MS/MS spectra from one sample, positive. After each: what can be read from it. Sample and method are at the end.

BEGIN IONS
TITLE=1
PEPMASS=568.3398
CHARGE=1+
60.0816 8 C3H10N+
86.0970 24 C5H12N+
88.0398 15 C3H6NO2+
93.0704 5 C7H9+
98.9846 5 H4O4P+
104.1074 100 C5H14NO+
106.0503 8 C3H8NO3+
125.0000 10 C2H6O4P+
184.0734 100 C5H15NO4P+
185.0770 6
END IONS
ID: lysophosphatidylcholine; LPC 22:6; C30H50NO7P; [M+H]+. tR 307 s.

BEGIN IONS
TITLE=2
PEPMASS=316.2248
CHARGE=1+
57.0706 7 C4H9+
67.0549 5 C5H7+
81.0705 9 C6H9+
95.0861 6 C7H11+
97.1016 7 C7H13+
109.1015 6 C8H13+
123.1168 5 C9H15+
149.0596 10 C9H9O2+
150.0630 10
316.2245 100 precursor
END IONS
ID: Composition C18H31NNaO2+; not identified further. This ion alone may not settle the call. tR 308 s.

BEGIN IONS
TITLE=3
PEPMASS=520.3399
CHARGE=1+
69.0468 5
86.0970 23 C5H12N+
99.0446 8 C5H7O2+
104.1074 96 C5H14NO+
125.0002 10 C2H6O4P+
137.8492 6
149.0597 77 C9H9O2+
184.0735 100 C5H15NO4P+
193.0867 8 C11H13O3+
421.3852 6
END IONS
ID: lysophosphatidylcholine; LPC 18:2; C26H50NO7P; [M+H]+. tR 308 s.

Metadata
Organism: Homo sapiens
Instrument: Q Exactive
Study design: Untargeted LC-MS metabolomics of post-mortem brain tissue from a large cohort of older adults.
Material: brain tissue
Dataset: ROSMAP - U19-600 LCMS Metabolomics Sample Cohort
